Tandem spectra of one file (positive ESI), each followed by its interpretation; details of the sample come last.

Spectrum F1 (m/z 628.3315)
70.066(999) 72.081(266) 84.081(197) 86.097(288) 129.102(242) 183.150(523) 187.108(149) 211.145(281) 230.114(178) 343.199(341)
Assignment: C27H46N7O10+; most likely C27H45N7O10 as [M+H]+. No structure assigned. Retention 129 s.
Fragment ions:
  343.199 C15H27N4O5+
  211.145 C11H19N2O2+
  187.108 C8H15N2O3+
  183.150 C10H19N2O+
  86.097 C5H12N+
  84.081 C5H10N+
  72.081 C4H10N+
  70.066 C4H8N+

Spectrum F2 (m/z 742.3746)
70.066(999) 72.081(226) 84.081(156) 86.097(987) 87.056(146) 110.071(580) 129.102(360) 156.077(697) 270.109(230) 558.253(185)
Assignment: C31H52N9O12+; most likely C31H51N9O12 as [M+H]+. No structure assigned. Class: Polypeptides. Retention 140 s.
Fragment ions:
  558.253 C22H36N7O10+
  156.077 C6H10N3O2+
  110.071 C5H8N3+
  87.056 C3H7N2O+
  86.097 C5H12N+
  84.081 C5H10N+
  72.081 C4H10N+
  70.066 C4H8N+

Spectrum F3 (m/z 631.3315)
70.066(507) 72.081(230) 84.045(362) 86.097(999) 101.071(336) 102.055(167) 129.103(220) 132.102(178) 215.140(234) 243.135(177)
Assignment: C27H47N6O11+; most likely C27H46N6O11 as [M+H]+. No structure assigned. Retention 143 s.
Fragment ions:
  215.140 C10H19N2O3+
  132.102 C6H14NO2+
  102.055 C4H8NO2+
  101.071 C4H9N2O+
  86.097 C5H12N+
  84.045 C4H6NO+
  72.081 C4H10N+
  70.066 C4H8N+

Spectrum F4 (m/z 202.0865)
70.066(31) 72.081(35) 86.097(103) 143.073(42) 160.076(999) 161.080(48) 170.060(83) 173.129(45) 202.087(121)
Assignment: Composition C12H12NO2+; not identified further. Class: Indoles and derivatives. Retention 144 s.
Fragment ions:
  202.087 C12H12NO2+ precursor
  170.060 C11H8NO+ (CH4O lost)
  160.076 C10H10NO+ (C2H2O lost)

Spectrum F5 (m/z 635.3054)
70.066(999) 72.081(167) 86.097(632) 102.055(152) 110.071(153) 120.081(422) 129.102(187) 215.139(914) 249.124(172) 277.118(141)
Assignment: Composition C29H43N6O10+; not identified further. Retention 150 s.
Fragment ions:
  277.118 C14H17N2O4+
  249.124 C13H17N2O3+
  215.139 C10H19N2O3+
  120.081 C8H10N+
  110.071 C5H8N3+
  102.055 C4H8NO2+
  86.097 C5H12N+
  72.081 C4H10N+
  70.066 C4H8N+

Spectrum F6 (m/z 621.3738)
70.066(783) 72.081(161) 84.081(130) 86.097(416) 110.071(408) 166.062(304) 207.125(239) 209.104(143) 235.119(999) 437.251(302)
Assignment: C29H49N8O7+; most likely C29H48N8O7 as [M+H]+. No structure assigned. Class: Polypeptides. Retention 153 s.
Fragment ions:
  437.251 C20H33N6O5+
  235.119 C11H15N4O2+
  209.104 C9H13N4O2+
  207.125 C10H15N4O+
  166.062 C7H8N3O2+
  110.071 C5H8N3+
  86.097 C5H12N+
  84.081 C5H10N+
  72.081 C4H10N+
  70.066 C4H8N+

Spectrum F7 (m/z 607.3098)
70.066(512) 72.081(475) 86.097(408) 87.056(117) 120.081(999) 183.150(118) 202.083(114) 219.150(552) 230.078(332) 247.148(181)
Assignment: C28H43N6O9+; most likely C28H42N6O9 as [M+H]+. No structure assigned. Class: Carboxylic acids and derivatives. Retention 164 s.
Fragment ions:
  247.148 C19H19+
  230.078 C8H12N3O5+
  219.150 C13H19N2O+
  202.083 C7H12N3O4+
  183.150 C10H19N2O+
  120.081 C8H10N+
  87.056 C3H7N2O+
  86.097 C5H12N+
  72.081 C4H10N+
  70.066 C4H8N+
Chance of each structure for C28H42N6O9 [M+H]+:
  CCC(C)C(NC(=O)C(CC(=O)O)NC(=O)C(CC(N)=O)NC(=O)C(NC(=O)C(N)Cc1ccccc1)C(C)C)C(=O)O (in silico) (7%)
  CC(C)CC(NC(=O)C(CC(=O)O)NC(=O)C(CC(N)=O)NC(=O)C(NC(=O)C(N)Cc1ccccc1)C(C)C)C(=O)O (in silico) (4%)
  not listed (89%)

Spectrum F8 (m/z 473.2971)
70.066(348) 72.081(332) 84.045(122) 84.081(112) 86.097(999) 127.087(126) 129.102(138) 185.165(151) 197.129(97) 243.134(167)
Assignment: C22H41N4O7+; most likely C22H40N4O7 as [M+H]+. No structure assigned. Retention 173 s.
Fragment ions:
  243.134 C11H19N2O4+
  197.129 C10H17N2O2+
  185.165 C10H21N2O+
  127.087 C6H11N2O+
  86.097 C5H12N+
  84.081 C5H10N+
  84.045 C4H6NO+
  72.081 C4H10N+
  70.066 C4H8N+

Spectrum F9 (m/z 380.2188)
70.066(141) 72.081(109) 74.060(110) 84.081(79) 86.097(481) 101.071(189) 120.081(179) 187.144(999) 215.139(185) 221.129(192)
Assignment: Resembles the [M+H]+ spectrum of H-Thr-Phe-OH (CC(O)C(N)C(=O)NC(Cc1ccccc1)C(=O)O, m/z 267.1339); the precursor differs by +C6H11NO. Ion C19H30N3O5+, neutral C19H29N3O5. The scaffold is a hypothesis. Retention 175 s.
Fragment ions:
  221.129 C12H17N2O2+
  215.139 C10H19N2O3+
  187.144 C9H19N2O2+
  120.081 C8H10N+
  101.071 C4H9N2O+
  86.097 C5H12N+
  84.081 C5H10N+
  74.060 C3H8NO+
  72.081 C4H10N+
  70.066 C4H8N+

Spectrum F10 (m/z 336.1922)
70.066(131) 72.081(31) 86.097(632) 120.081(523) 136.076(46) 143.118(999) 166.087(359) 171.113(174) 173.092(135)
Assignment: Level 3: related to the [M+H]+ ion of H-Leu-Phe-OH, CC(C)CC(N)C(=O)NC(Cc1ccccc1)C(=O)O, with +C2H3NO (+57.0215 Da). That gives C17H25N3O4 ([M+H]+). The formula is firmer than the structure. Retention 179 s.
Fragment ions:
  173.092 C7H13N2O3+
  166.087 C9H12NO2+
  143.118 C7H15N2O+
  136.076 C8H10NO+
  120.081 C8H10N+
  86.097 C5H12N+
  72.081 C4H10N+
  70.066 C4H8N+

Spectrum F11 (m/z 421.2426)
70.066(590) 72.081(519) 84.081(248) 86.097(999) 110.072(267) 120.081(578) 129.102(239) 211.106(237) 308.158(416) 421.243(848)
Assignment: C19H34N4NaO5+; most likely C19H34N4O5 as [M+Na]+. No structure assigned. Retention 179 s.
Fragment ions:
  421.243 C19H34N4NaO5+ precursor
  308.158 C13H23N3NaO4+
  211.106 C8H16N2NaO3+
  120.081 C8H10N+
  110.072 C5H8N3+
  86.097 C5H12N+
  84.081 C5H10N+
  72.081 C4H10N+
  70.066 C4H8N+
Chance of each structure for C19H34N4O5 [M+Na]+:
  Ile-Gly-Leu-Pro, CCC(C)C(N)C(=O)NCC(=O)NC(CC(C)C)C(=O)N1CCCC1C(=O)O (7%)
  CCC(C)C(N)C(=O)NCC(=O)NC(C(=O)N1CCCC1C(=O)O)C(C)CC (in silico) (6%)
  CCC(C)C(NC(=O)CNC(=O)C(N)CC(C)C)C(=O)N1CCCC1C(=O)O (in silico) (3%)
  not listed (84%)

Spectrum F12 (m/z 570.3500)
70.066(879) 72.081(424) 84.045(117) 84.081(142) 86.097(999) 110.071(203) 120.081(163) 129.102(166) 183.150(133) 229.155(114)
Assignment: C27H48N5O8+; most likely C27H47N5O8 as [M+H]+. No structure assigned. Class: Polypeptides. Retention 189 s.
Fragment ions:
  229.155 C11H21N2O3+
  183.150 C10H19N2O+
  120.081 C8H10N+
  110.071 C5H8N3+
  86.097 C5H12N+
  84.081 C5H10N+
  84.045 C4H6NO+
  72.081 C4H10N+
  70.066 C4H8N+

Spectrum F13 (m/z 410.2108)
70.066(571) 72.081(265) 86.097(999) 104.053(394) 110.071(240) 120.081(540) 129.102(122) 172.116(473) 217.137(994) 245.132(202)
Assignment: C20H32N3O4S+; most likely C20H31N3O4S as [M+H]+. No structure assigned. Class: Polypeptides. Retention 192 s.
Fragment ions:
  217.137 C10H21N2OS+
  172.116 C9H18NS+
  120.081 C8H10N+
  110.071 C5H8N3+
  104.053 C4H10NS+
  86.097 C5H12N+
  72.081 C4H10N+
  70.066 C4H8N+
Chance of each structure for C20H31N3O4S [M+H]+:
  Met-Ile-Phe, CCC(C)C(NC(=O)C(N)CCSC)C(=O)NC(Cc1ccccc1)C(=O)O (45%)
  Met-Leu-Phe acetate salt, CSCCC(N)C(=O)NC(CC(C)C)C(=O)NC(Cc1ccccc1)C(=O)O (20%)
  not listed (35%)

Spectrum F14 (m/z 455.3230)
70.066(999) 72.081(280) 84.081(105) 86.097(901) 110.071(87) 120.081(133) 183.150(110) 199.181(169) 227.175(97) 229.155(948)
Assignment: Composition C23H43N4O5+; not identified further. Class: Polypeptides. Retention 200 s.
Fragment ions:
  229.155 C11H21N2O3+
  227.175 C12H23N2O2+
  199.181 C11H23N2O+
  183.150 C10H19N2O+
  120.081 C8H10N+
  110.071 C5H8N3+
  86.097 C5H12N+
  84.081 C5H10N+
  72.081 C4H10N+
  70.066 C4H8N+

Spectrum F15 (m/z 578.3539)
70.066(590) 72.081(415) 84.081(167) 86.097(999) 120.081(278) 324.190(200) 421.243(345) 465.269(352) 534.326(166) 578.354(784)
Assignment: C27H49N5NaO7+; most likely C27H49N5O7 as [M+Na]+. No structure assigned. Class: Polypeptides. Another ion of the same compound would help confirm this. Retention 205 s.
Fragment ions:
  578.354 C27H49N5NaO7+ precursor
  534.326 C25H45N5NaO6+ (C2H4O lost)
  465.269 C21H38N4NaO6+
  324.190 C14H27N3NaO4+
  120.081 C8H10N+
  86.097 C5H12N+
  84.081 C5H10N+
  72.081 C4H10N+
  70.066 C4H8N+

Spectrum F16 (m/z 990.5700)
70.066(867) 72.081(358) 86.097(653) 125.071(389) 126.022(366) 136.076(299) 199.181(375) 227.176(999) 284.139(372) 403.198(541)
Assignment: C51H76N9O11+; most likely C51H75N9O11 as [M+H]+. No structure assigned. Class: Polypeptides. Retention 236 s.
Fragment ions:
  284.139 C16H18N3O2+
  227.176 C12H23N2O2+
  199.181 C11H23N2O+
  136.076 C8H10NO+
  125.071 C6H9N2O+
  86.097 C5H12N+
  72.081 C4H10N+
  70.066 C4H8N+

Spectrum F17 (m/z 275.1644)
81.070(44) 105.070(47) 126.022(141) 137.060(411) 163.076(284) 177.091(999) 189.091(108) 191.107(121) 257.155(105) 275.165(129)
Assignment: Composition C17H23O3+; not identified further. Retention 244 s.
Fragment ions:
  275.165 C17H23O3+ precursor
  257.155 C17H21O2+ (H2O lost)
  191.107 C12H15O2+ (C5H8O lost)
  189.091 C12H13O2+ (C5H10O lost)
  177.091 C11H13O2+ (C6H10O lost)
  163.076 C10H11O2+
  137.060 C8H9O2+
  105.070 C8H9+
  81.070 C6H9+

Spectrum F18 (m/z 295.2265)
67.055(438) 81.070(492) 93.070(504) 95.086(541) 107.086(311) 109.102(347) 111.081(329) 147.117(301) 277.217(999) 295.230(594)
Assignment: Lipid FA 18:3;O (C18H30O3, [M+H]+), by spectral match. Only the carbons, unsaturation and extra oxygens of the chain are known. Class: fatty acid. Retention 262 s.
Fragment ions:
  295.230 C18H31O3+ precursor
  277.217 C18H29O2+ (H2O lost)
  147.117 C11H15+
  109.102 C8H13+
  107.086 C8H11+
  95.086 C7H11+
  93.070 C7H9+
  81.070 C6H9+
  67.055 C5H7+

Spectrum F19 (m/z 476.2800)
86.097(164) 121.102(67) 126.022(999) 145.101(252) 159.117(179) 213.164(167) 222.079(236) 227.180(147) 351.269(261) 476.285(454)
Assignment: C27H42NO4S+; most likely C27H45NO6S as [M+H-2H2O]+. No structure assigned. Class: Steroids and steroid derivatives. Retention 264 s.
Fragment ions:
  476.285 C27H42NO4S+ precursor
  351.269 C25H35O+
  227.180 C17H23+
  222.079 C8H16NO4S+
  213.164 C16H21+
  159.117 C12H15+
  145.101 C11H13+
  126.022 C2H8NO3S+
  121.102 C9H13+
  86.097 C5H12N+
Chance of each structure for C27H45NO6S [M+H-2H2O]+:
  CC(C1CC1C(=O)NCCS(=O)(=O)O)C1CCC2C3C(O)CC4CC(O)CCC4(C)C3CCC12C (18%)
  CC(CC(C)C1CCC2C3C(=O)CC4CC(O)CCC4(C)C3CCC12C)C(=O)NCCS(=O)(=O)O (6%)
  CC(CCCC(=O)NCCS(=O)(=O)O)C1CCC2C3C=CC4CC(O)CCC4(C)C3CC(O)C12C (in silico) (4%)
  not listed (72%)

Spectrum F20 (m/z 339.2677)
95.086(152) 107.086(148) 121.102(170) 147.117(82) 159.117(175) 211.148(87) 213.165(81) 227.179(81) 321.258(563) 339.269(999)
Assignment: Tentative composition C24H35O+. Retention 277 s.
Fragment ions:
  339.269 C24H35O+ precursor
  321.258 C24H33+ (H2O lost)
  227.179 C17H23+
  213.165 C16H21+
  211.148 C16H19+
  159.117 C12H15+
  147.117 C11H15+
  121.102 C9H13+
  107.086 C8H11+
  95.086 C7H11+

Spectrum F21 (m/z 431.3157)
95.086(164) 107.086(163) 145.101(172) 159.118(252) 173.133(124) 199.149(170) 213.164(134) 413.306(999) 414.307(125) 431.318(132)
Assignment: C27H46O6, [M+H-2H2O]+, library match (level 2). SMILES C12(C)C(O)CC3C(C(O)CC4CC(O)CCC43C)C1CCC2C(C)CCCC(CO)C(=O)O. Retention 299 s.
Fragment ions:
  431.318 C27H43O4+ precursor
  413.306 C27H41O3+ (H2O lost)
  213.164 C16H21+
  199.149 C15H19+
  173.133 C13H17+
  159.118 C12H15+
  145.101 C11H13+
  107.086 C8H11+
  95.086 C7H11+

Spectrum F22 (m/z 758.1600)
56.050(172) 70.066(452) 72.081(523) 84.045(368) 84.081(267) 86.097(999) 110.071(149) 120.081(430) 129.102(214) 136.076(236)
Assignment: Best formula C23H39N3O21S2 as [M+H]+; not identified further. Retention 313 s.
Fragment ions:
  136.076 C8H10NO+
  120.081 C8H10N+
  110.071 C5H8N3+
  86.097 C5H12N+
  84.081 C5H10N+
  84.045 C4H6NO+
  72.081 C4H10N+
  70.066 C4H8N+
  56.050 C3H6N+

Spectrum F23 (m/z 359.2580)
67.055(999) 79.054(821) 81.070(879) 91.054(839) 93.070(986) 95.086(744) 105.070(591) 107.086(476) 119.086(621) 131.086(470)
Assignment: Composition C23H35O3+; not identified further. Retention 337 s.
Fragment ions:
  131.086 C10H11+
  119.086 C9H11+
  107.086 C8H11+
  105.070 C8H9+
  95.086 C7H11+
  93.070 C7H9+
  91.054 C7H7+
  81.070 C6H9+
  79.054 C6H7+
  67.055 C5H7+

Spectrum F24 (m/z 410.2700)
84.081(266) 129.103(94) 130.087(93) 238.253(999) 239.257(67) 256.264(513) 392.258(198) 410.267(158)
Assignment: Level 4: C26H36NO3+. Retention 344 s.
Fragment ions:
  410.267 C26H36NO3+ precursor
  392.258 C26H34NO2+ (H2O lost)
  130.087 C6H12NO2+
  84.081 C5H10N+

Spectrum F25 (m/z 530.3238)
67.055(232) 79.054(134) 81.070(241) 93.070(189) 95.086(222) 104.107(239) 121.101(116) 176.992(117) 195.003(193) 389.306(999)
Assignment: Composition C27H49NO7P+; not identified further. Class: Glycerophospholipids. Retention 382 s.
Fragment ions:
  389.306 C25H41O3+
  121.101 C9H13+
  104.107 C5H14NO+
  95.086 C7H11+
  93.070 C7H9+
  81.070 C6H9+
  79.054 C6H7+
  67.055 C5H7+

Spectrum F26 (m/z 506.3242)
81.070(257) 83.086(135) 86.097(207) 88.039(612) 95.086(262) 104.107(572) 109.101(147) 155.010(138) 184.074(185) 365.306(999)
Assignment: Composition C25H49NO7P+; not identified further. Class: Glycerophospholipids. Retention 385 s.
Fragment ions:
  365.306 C23H41O3+
  184.074 C5H15NO4P+
  155.010 C3H8O5P+
  109.101 C8H13+
  104.107 C5H14NO+
  95.086 C7H11+
  88.039 C3H6NO2+
  86.097 C5H12N+
  83.086 C6H11+
  81.070 C6H9+

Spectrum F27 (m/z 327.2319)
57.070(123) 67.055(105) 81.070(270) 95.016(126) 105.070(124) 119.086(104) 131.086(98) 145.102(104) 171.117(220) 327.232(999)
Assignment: Composition C22H31O2+; not identified further. Retention 392 s.
Fragment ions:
  327.232 C22H31O2+ precursor
  171.117 C13H15+
  145.102 C11H13+
  131.086 C10H11+
  119.086 C9H11+
  105.070 C8H9+
  81.070 C6H9+
  67.055 C5H7+
  57.070 C4H9+

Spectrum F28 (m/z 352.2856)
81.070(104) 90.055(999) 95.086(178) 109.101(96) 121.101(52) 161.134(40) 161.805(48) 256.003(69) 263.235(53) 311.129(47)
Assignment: [M+H]+ of C21H37NO3. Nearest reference: FA 18:2 amide of alanine; the fit is partial. Class: N-acyl amide. Retention 433 s.
Fragment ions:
  121.101 C9H13+
  109.101 C8H13+
  95.086 C7H11+
  90.055 C3H8NO2+
  81.070 C6H9+

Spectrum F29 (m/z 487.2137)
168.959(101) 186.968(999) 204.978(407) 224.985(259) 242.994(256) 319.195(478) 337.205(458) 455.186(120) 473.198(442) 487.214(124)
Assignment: Not annotated. Retention 447 s.

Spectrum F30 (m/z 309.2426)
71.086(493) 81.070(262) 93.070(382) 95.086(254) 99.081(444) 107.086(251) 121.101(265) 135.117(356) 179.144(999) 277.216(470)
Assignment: Composition C19H33O3+; not identified further. Class: Fatty Acyls. Retention 448 s.
Fragment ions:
  277.216 C18H29O2+ (CH4O lost)
  179.144 C12H19O+
  135.117 C10H15+
  121.101 C9H13+
  107.086 C8H11+
  99.081 C6H11O+
  95.086 C7H11+
  93.070 C7H9+
  81.070 C6H9+
  71.086 C5H11+

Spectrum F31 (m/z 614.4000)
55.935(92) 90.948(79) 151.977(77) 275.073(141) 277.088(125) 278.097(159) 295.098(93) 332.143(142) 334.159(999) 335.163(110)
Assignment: Not annotated. Retention 472 s.

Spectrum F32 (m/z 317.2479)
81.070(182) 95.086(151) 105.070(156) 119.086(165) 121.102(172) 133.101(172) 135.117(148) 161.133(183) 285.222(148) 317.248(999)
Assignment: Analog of FA 20:5 ethyl ester; mass difference -14.0157, -CH2. Formula C21H32O2, [M+H]+. Most simply one CH2 fewer (demethylated form or lower homolog), position undetermined. The formula is firmer than the structure. Retention 501 s.
Fragment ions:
  317.248 C21H33O2+ precursor
  285.222 C20H29O+ (CH4O lost)
  161.133 C12H17+
  135.117 C10H15+
  133.101 C10H13+
  121.102 C9H13+
  119.086 C9H11+
  105.070 C8H9+
  95.086 C7H11+
  81.070 C6H9+

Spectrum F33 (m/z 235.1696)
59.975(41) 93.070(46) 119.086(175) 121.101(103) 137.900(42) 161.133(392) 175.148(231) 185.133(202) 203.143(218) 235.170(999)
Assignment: Composition C15H23O2+; not identified further. Retention 522 s.
Fragment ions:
  235.170 C15H23O2+ precursor
  203.143 C14H19O+ (CH4O lost)
  185.133 C14H17+ (CH6O2 lost)
  175.148 C13H19+ (C2H4O2 lost)
  161.133 C12H17+ (C3H6O2 lost)
  121.101 C9H13+
  119.086 C9H11+
  93.070 C7H9+

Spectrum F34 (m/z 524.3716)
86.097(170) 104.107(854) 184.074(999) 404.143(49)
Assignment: Composition C26H55NO7P+; not identified further. Class: Glycerophospholipids. Retention 524 s.
Fragment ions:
  184.074 C5H15NO4P+
  104.107 C5H14NO+
  86.097 C5H12N+

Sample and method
Species: Mus musculus
Mass spectrometer: Q Exactive
Study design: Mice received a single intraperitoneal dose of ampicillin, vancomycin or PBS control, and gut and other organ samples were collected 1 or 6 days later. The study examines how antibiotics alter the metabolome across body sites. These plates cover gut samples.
Extract: methanol-water (1:1)
Method: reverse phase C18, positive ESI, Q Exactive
Study: ABX 3D Mouse Plates 1-16
Accession: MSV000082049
